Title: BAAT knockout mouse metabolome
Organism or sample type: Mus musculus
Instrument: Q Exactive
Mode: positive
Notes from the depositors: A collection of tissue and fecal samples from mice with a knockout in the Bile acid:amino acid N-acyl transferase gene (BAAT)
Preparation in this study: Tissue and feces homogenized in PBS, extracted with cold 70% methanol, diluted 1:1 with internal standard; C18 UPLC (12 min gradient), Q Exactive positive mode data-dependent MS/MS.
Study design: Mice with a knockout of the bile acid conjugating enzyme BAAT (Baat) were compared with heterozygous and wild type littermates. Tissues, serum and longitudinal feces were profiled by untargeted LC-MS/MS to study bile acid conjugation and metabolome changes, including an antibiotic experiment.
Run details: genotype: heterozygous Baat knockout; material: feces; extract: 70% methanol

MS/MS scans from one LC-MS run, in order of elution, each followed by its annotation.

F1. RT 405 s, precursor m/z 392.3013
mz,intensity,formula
55.0543,23,C4H7+
67.0543,53,C5H7+
69.0700,20,C5H9+
79.0542,36,C6H7+
81.0699,73,C6H9+
83.0855,17,C6H11+
91.0638,13,
93.0699,51,C7H9+
95.0856,63,C7H11+
97.1013,15,C7H13+
105.0700,24,C8H9+
107.0854,38,C8H11+
109.1012,43,C8H13+
119.0856,23,C9H11+
121.1013,41,C9H13+
123.1169,11,C9H15+
131.0855,16,C10H11+
133.1011,35,C10H13+
135.1170,22,C10H15+
145.1014,35,C11H13+
147.1170,16,C11H15+
149.0964,14,C10H13O+
159.1166,15,C12H15+
171.1159,11,C13H15+
173.1320,11,C13H17+
257.1905,12,
275.2006,85,C18H27O2+ loss of C2H15NO4
289.2157,21,C19H29O2+ loss of CH13NO4
293.2110,100,C18H29O3+ loss of C2H13NO3
307.2268,38,C19H31O3+ loss of CH11NO3
310.2606,21,
325.2371,100,C19H33O4+ loss of CH9NO2
343.2463,23,
355.2619,13,
356.2652,14,
374.2757,12,
Call: Ion C20H42NO6+, likely [M+NH4]+ of C20H38O6; structure open. (p = 0.95).
Ranked candidates for C20H38O6 [M+NH4]+: Dimethyl (+/-)-phloionate, COC(=O)CCCCCCCC(O)C(O)CCCCCCCC(=O)OC 20% | not listed 80%

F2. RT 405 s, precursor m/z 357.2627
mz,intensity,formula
55.0546,38,C4H7+
60.0447,14,
67.0542,58,C5H7+
69.0699,30,C5H9+
71.0490,14,C4H7O+
79.0543,39,C6H7+
81.0698,89,C6H9+
83.0854,15,C6H11+
93.0697,48,C7H9+
95.0855,66,C7H11+
97.0650,18,C6H9O+
97.1013,26,C7H13+
105.0698,16,C8H9+
107.0854,30,C8H11+
109.1013,41,C8H13+
119.0856,11,C9H11+
121.1012,38,C9H13+
123.1169,15,C9H15+
131.0852,17,C10H11+
133.1012,19,C10H13+
135.1170,20,C10H15+
139.1115,11,C9H15O+
145.1014,23,C11H13+
147.1170,22,C11H15+
149.0961,10,C10H13O+
149.1325,12,C11H17+
153.0907,15,C9H13O2+
159.1168,17,C12H15+ loss of C8H22O5
167.1068,14,C10H15O2+ loss of C10H22O3
171.1170,10,C13H15+ loss of C7H22O5
217.1429,13,C11H21O4+ loss of C9H16O
257.1891,11,C18H25O+ loss of C2H12O4
275.2002,69,C18H27O2+ loss of C2H10O3
293.2109,100,C18H29O3+ loss of C2H8O2
307.2276,14,C19H31O3+ loss of CH6O2
325.2367,24,C19H33O4+ loss of CH4O
Call: Ion C20H37O5+, likely [M+H]+ of C20H36O5; structure open. (p = 0.91)

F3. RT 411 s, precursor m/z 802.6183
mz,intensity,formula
81.0699,11,C6H9+
93.0700,8,C7H9+
95.0855,12,C7H11+
105.0064,5,
105.0697,5,C8H9+
107.0854,5,C8H11+
109.1012,11,C8H13+
121.1010,6,C9H13+
135.1168,6,C10H15+
147.1169,8,C11H15+
161.1320,9,C12H17+
228.1507,5,
339.7693,5,
340.8084,5,
357.2781,100,C24H37O2+
375.2888,14,C24H39O3+
410.3262,8,C24H44NO4+
466.3925,6,
575.3301,5,
723.3798,5,
743.8852,6,
745.9036,5,
Call: The ion is C48H84NO8+. This ion alone may not settle the call. (p = 0.93)
